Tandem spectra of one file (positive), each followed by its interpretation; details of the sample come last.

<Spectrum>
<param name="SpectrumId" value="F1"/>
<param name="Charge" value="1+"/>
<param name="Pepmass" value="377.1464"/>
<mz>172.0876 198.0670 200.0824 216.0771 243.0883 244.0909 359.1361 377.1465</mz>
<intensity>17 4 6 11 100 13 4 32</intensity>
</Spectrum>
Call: [M+H]+ of Riboflavin (C17H20N4O6); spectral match. Cc1cc2nc3c(=O)[nH]c(=O)nc-3n(CC(O)C(O)C(O)CO)c2cc1C. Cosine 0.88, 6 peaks. Eluted at 3.0 min.
Peak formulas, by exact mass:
m/z 172.0876 C10H10N3+
m/z 198.0670 C11H8N3O+
m/z 200.0824 C11H10N3O+
m/z 359.1361 C17H19N4O5+ loss of H2O
m/z 377.1465 precursor

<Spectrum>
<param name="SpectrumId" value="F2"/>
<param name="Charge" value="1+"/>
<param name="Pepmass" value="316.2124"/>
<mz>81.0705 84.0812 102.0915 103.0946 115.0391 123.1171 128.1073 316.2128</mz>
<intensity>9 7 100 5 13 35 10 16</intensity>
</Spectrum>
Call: C16H30NO5+; most likely C16H29NO5 as [M+H]+. No structure assigned. Eluted at 2.8 min.
Peak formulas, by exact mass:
m/z 81.0705 C6H9+
m/z 84.0812 C5H10N+
m/z 102.0915 C5H12NO+
m/z 115.0391 C5H7O3+
m/z 123.1171 C9H15+
m/z 128.1073 C7H14NO+
m/z 316.2128 precursor
Possible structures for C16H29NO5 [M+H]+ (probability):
COC(=O)CCC(=O)OCCN1C(C)(C)CC(O)CC1(C)C: 0.11
CC1(C)CC(OC(=O)CCCC(=O)O)CC(C)(C)N1CCO (in silico): 0.03
COC(=O)CCC(=O)OC1CC(C)(C)N(CCO)C(C)(C)C1 (in silico): 0.03
other: 0.83

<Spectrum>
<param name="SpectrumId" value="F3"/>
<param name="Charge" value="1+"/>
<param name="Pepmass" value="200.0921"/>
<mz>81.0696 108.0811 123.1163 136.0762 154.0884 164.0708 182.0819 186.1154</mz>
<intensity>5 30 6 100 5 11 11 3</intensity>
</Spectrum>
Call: C9H14NO4+; most likely C9H13NO4 as [M+H]+. No structure assigned. Eluted at 2.7 min.
Peak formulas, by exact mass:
m/z 81.0696 C6H9+
m/z 108.0811 C7H10N+ loss of C2H4O4
m/z 136.0762 C8H10NO+ loss of CH2O2 + H2O
m/z 164.0708 C9H10NO2+ loss of 2 H2O
m/z 182.0819 C9H12NO3+ loss of H2O
Possible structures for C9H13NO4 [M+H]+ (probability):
Cc1ncc(CO)c(C(O)CO)c1O (in silico): 0.17
4,5,6-tris(hydroxymethyl)-2-methylpyridin-3-ol, Cc1nc(CO)c(CO)c(CO)c1O: 0.04
[4,5,6-tris(hydroxymethyl)-3-pyridinyl]methanol, OCc1cnc(CO)c(CO)c1CO: 0.03
other: 0.76

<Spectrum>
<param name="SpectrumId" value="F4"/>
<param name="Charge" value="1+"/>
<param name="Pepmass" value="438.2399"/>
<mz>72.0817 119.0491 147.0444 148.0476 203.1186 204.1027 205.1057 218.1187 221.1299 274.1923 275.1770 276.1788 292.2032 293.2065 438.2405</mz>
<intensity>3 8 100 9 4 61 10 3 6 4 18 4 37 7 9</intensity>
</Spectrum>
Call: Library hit: Dicoumaroyl Spermidine; C25H31N3O4; [M+H]+; c1cc(C=CC(=O)NCCCNCCCCNC(=O)C=Cc2ccc(O)cc2)ccc1O. Eluted at 3.5 min.
Peak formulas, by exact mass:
m/z 72.0817 C4H10N+
m/z 119.0491 C8H7O+ (*C=Cc1ccc(O)cc1)
m/z 147.0444 C9H7O2+ coumaroyl acylium
m/z 203.1186 C12H15N2O+
m/z 204.1027 C12H14NO2+ (*CCCNC(=O)C=Cc1ccc(O)cc1)
m/z 221.1299 C12H17N2O2+ (*NCCCNC(=O)C=Cc1ccc(O)cc1)
m/z 274.1923 C16H24N3O+
m/z 275.1770 C16H23N2O2+
m/z 292.2032 C16H26N3O2+
m/z 438.2405 precursor

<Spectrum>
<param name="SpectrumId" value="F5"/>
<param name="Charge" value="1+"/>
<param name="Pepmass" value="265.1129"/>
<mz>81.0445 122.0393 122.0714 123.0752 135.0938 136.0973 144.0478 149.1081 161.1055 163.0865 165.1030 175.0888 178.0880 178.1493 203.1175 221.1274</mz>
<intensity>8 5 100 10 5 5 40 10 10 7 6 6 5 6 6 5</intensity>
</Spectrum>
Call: Composition C12H17N4OS+; not identified further. Eluted at 2.5 min.
Peak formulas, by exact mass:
m/z 81.0445 C4H5N2+
m/z 122.0714 C6H8N3+
m/z 144.0478 C6H10NOS+
m/z 149.1081 C9H13N2+
m/z 163.0865 C9H11N2O+
m/z 165.1030 C9H13N2O+
m/z 203.1175 C12H15N2O+ loss of H2N2S

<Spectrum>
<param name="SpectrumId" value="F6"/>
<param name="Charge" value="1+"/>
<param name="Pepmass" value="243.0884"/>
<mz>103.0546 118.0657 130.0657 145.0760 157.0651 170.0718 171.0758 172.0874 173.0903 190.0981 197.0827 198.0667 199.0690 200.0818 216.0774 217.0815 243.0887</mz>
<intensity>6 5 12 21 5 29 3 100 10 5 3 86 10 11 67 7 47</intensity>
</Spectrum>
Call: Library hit: lumichrome; C12H10N4O2; [M+H]+; Cc1cc2nc3[nH]c(=O)[nH]c(=O)c3nc2cc1C. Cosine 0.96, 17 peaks. Eluted at 3.7 min.
Peak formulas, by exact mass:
m/z 103.0546 C8H7+
m/z 118.0657 C8H8N+
m/z 130.0657 C9H8N+
m/z 145.0760 C9H9N2+ loss of C3H2N2O2
m/z 170.0718 C10H8N3+ loss of C2H3NO2
m/z 172.0874 C10H10N3+ loss of C2HNO2
m/z 197.0827 C11H9N4+ loss of CH2O2
m/z 198.0667 C11H8N3O+ loss of CH3NO
m/z 200.0818 C11H10N3O+ loss of HNCO
m/z 216.0774 C11H10N3O2+ loss of HCN
m/z 243.0887 precursor

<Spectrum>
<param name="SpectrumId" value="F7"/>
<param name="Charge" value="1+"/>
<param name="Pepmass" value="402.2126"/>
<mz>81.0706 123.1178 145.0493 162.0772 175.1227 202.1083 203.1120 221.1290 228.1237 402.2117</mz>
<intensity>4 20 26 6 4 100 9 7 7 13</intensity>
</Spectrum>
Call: C19H32NO8+; most likely C19H31NO8 as [M+H]+. No structure assigned. Eluted at 2.8 min.
Peak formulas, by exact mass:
m/z 81.0706 C6H9+
m/z 123.1178 C9H15+
m/z 145.0493 C6H9O4+
m/z 162.0772 C6H12NO4+
m/z 202.1083 C9H16NO4+
m/z 228.1237 C11H18NO4+
m/z 402.2117 precursor
Possible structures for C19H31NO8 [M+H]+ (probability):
CC1(C)CC(OC(=O)CCC(=O)O)CC(C)(C)N1CCOC(=O)CCC(=O)O (in silico): 0.22
other: 0.78

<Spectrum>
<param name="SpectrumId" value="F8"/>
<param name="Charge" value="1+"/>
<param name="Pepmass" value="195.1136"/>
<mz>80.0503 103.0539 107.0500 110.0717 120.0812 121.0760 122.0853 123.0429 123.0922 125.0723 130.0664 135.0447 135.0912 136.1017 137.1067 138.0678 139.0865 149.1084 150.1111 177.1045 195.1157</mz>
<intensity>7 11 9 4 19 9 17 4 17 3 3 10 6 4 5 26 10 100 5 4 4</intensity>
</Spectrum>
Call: C10H15N2O2+; most likely C10H14N2O2 as [M+H]+. No structure assigned. Eluted at 3.1 min.
Peak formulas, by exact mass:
m/z 80.0503 C5H6N+
m/z 103.0539 C8H7+ loss of C2H8N2O2
m/z 107.0500 C7H7O+ loss of C3H8N2O
m/z 120.0812 C8H10N+ loss of C2H5NO2
m/z 121.0760 C7H9N2+ loss of C3H6O2
m/z 123.0922 C7H11N2+ loss of C3H4O2
m/z 135.0447 C8H7O2+ loss of C2H8N2
m/z 135.0912 C8H11N2+ loss of C2H4O2
m/z 138.0678 C8H10O2+•
m/z 139.0865 C7H11N2O+ loss of C3H4O
m/z 149.1084 C9H13N2+ loss of CH2O2
m/z 195.1157 precursor
Possible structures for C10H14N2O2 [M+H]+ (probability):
4-(5,6-dimethylpyrazin-2-yl)butanoic acid, Cc1ncc(CCCC(=O)O)nc1C: 0.10
Cc1cnc(C)c(CCCC(=O)O)n1 (in silico): 0.07
Cc1cnc(CCCC(=O)O)c(C)n1 (in silico): 0.04
other: 0.79

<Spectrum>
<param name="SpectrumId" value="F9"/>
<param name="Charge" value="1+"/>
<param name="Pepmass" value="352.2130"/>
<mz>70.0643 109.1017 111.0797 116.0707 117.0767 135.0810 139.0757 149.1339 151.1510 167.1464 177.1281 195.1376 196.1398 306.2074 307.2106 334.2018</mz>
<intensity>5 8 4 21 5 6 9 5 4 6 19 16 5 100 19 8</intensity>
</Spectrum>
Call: C19H30NO5+; most likely C19H29NO5 as [M+H]+. No structure assigned. Eluted at 5.0 min.
Peak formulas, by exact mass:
m/z 109.1017 C8H13+
m/z 116.0707 C5H10NO2+
m/z 135.0810 C9H11O+
m/z 139.0757 C8H11O2+
m/z 149.1339 C11H17+
m/z 177.1281 C12H17O+
m/z 195.1376 C12H19O2+
m/z 306.2074 C18H28NO3+ loss of CH2O2
m/z 334.2018 C19H28NO4+ loss of H2O

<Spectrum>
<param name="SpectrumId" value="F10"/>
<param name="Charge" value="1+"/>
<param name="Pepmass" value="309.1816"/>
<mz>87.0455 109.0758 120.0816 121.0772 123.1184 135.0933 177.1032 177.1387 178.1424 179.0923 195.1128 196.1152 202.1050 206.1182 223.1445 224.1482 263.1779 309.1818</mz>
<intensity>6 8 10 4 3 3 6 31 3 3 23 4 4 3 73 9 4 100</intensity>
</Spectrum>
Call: Ion formula probably C16H25N2O4+. Class: Carboxylic acids and derivatives. Eluted at 3.4 min.
Peak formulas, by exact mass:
m/z 109.0758 C6H9N2+
m/z 120.0816 C8H10N+
m/z 121.0772 C7H9N2+
m/z 177.1032 C10H13N2O+
m/z 177.1387 C11H17N2+
m/z 195.1128 C10H15N2O2+
m/z 206.1182 C12H16NO2+
m/z 223.1445 C12H19N2O2+ loss of C4H6O2
m/z 309.1818 precursor

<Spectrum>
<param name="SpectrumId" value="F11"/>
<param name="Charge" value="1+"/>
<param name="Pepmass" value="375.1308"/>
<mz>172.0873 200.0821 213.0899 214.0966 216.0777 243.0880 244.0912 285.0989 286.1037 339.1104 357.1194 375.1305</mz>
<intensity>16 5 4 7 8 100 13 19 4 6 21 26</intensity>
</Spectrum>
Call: C17H19N4O6+; most likely C17H18N4O6 as [M+H]+. No structure assigned. Eluted at 3.1 min.
Peak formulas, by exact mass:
m/z 172.0873 C10H10N3+
m/z 200.0821 C11H10N3O+
m/z 216.0777 C11H10N3O2+
m/z 243.0880 C12H11N4O2+
m/z 285.0989 C14H13N4O3+ loss of C3H6O3
m/z 339.1104 C17H15N4O4+ loss of 2 H2O
m/z 357.1194 C17H17N4O5+ loss of H2O
m/z 375.1305 precursor
Possible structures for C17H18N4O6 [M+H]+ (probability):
Cc1cc2nc3c(=O)[nH]c(=O)nc-3n(CC(O)C(O)C(=O)CO)c2cc1C: 0.27
Cc1cc2nc3c(=O)[nH]c(=O)nc-3n(CC3OC(O)C(O)C3O)c2cc1C: 0.06
other: 0.67

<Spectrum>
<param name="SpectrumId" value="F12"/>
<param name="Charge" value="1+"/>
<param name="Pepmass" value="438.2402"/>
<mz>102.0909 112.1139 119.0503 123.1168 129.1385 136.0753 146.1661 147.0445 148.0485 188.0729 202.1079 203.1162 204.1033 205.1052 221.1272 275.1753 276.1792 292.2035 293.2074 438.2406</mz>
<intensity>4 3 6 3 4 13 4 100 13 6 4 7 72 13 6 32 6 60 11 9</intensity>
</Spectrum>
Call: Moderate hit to Dicoumaroyl Spermidine, O=C(C=Cc1ccc(O)cc1)NCCCCNCCCNC(=O)C=Cc1ccc(O)cc1; C25H31N3O4 as [M+H]+. The formula is firmer than the structure. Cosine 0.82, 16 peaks. Eluted at 3.4 min.
Peak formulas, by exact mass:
m/z 119.0503 C8H7O+
m/z 129.1385 C7H17N2+
m/z 146.1661 C7H20N3+
m/z 147.0445 C9H7O2+
m/z 204.1033 C12H14NO2+
m/z 275.1753 C16H23N2O2+
m/z 292.2035 C16H26N3O2+
m/z 438.2406 precursor

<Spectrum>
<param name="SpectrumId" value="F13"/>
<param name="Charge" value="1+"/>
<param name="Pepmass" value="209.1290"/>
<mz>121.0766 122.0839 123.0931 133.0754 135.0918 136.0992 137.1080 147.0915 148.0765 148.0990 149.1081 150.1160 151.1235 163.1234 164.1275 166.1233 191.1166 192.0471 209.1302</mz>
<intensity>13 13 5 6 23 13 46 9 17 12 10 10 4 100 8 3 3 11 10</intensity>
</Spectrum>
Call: Composition C11H17N2O2+; not identified further. Eluted at 3.5 min.
Peak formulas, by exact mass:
m/z 121.0766 C7H9N2+ loss of C4H8O2
m/z 122.0839 C7H10N2+•
m/z 135.0918 C8H11N2+ loss of C3H6O2
m/z 136.0992 C8H12N2+•
m/z 137.1080 C8H13N2+ loss of C3H4O2
m/z 147.0915 C9H11N2+ loss of C2H6O2
m/z 148.0765 C9H10NO+ loss of C2H7NO
m/z 148.0990 C9H12N2+•
m/z 149.1081 C9H13N2+ loss of C2H4O2
m/z 151.1235 C9H15N2+ loss of C2H2O2
m/z 163.1234 C10H15N2+ loss of CH2O2
m/z 209.1302 precursor

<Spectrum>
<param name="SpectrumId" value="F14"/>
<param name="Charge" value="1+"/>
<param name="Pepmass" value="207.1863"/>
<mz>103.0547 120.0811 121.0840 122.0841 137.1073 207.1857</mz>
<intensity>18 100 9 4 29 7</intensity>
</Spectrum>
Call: C13H23N2+; most likely C13H22N2 as [M+H]+. No structure assigned. Eluted at 3.3 min.
Peak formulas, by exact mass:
m/z 103.0547 C8H7+
m/z 120.0811 C8H10N+ loss of C5H13N
m/z 137.1073 C8H13N2+ loss of C5H10
m/z 207.1857 precursor
Possible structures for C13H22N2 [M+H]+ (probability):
4-[2-(pentan-2-ylamino)ethyl]aniline, CCCC(C)NCCc1ccc(N)cc1: 0.11
4-[2-(pentylamino)ethyl]aniline, CCCCCNCCc1ccc(N)cc1: 0.05
other: 0.84

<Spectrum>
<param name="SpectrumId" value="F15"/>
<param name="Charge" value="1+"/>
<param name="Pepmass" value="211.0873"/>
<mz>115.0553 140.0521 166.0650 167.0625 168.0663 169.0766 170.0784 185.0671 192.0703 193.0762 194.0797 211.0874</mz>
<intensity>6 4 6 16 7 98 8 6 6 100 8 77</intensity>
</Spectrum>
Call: C13H10N2O, seen as [M+H]+. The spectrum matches 1-acetyl beta carboline, c12ccccc1[nH]c1c(C(C)=O)nccc12 (MSI level 2). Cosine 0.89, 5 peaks. Eluted at 5.0 min.
Peak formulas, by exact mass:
m/z 166.0650 C12H8N+ loss of CH3NO
m/z 169.0766 C11H9N2+ loss of C2H2O
m/z 193.0762 C13H9N2+ loss of H2O
m/z 211.0874 precursor

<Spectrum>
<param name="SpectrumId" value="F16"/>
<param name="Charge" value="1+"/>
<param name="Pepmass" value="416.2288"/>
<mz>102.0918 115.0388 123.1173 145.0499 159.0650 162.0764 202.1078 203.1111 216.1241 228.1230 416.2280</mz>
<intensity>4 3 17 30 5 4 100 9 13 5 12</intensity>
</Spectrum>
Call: C20H34NO8+; most likely C20H33NO8 as [M+H]+. No structure assigned. Eluted at 3.2 min.
Peak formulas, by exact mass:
m/z 123.1173 C9H15+
m/z 145.0499 C6H9O4+
m/z 159.0650 C7H11O4+
m/z 162.0764 C6H12NO4+
m/z 202.1078 C9H16NO4+
m/z 216.1241 C10H18NO4+
m/z 228.1230 C11H18NO4+
m/z 416.2280 precursor
Possible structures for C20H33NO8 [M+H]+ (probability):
COC(=O)CCC(=O)OC1CC(C)(C)N(CCOC(=O)CCC(=O)O)C(C)(C)C1 (in silico): 0.21
other: 0.79

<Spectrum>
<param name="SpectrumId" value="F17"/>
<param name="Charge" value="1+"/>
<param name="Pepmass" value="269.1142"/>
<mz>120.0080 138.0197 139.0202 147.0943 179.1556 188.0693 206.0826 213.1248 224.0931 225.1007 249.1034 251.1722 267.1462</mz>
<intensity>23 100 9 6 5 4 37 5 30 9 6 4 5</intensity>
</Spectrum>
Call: Composition C12H17N2O5+; not identified further. Eluted at 3.9 min.
Peak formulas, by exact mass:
m/z 138.0197 C6H4NO3+
m/z 206.0826 C11H12NO3+ loss of CH5NO2
m/z 213.1248 C10H17N2O3+ loss of C2O2
m/z 224.0931 C11H14NO4+ loss of CH3NO

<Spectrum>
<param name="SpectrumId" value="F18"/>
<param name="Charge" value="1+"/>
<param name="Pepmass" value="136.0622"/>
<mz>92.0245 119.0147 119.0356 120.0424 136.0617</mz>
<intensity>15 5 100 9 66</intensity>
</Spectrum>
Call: Composition C5H6N5+; not identified further. Eluted at 1.6 min.
Peak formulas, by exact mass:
m/z 92.0245 C4H2N3+ loss of CH4N2
m/z 119.0356 C5H3N4+ loss of NH3
m/z 136.0617 precursor

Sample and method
Source given for the study: food metagenome
Instrument: maXis
Preparation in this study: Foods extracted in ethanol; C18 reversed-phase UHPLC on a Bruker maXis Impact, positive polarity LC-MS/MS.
Dose: 1x dilution
Material: food
Extract: ethanol
Method: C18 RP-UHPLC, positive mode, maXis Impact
Study: FOOD Project - Plate 1
MassIVE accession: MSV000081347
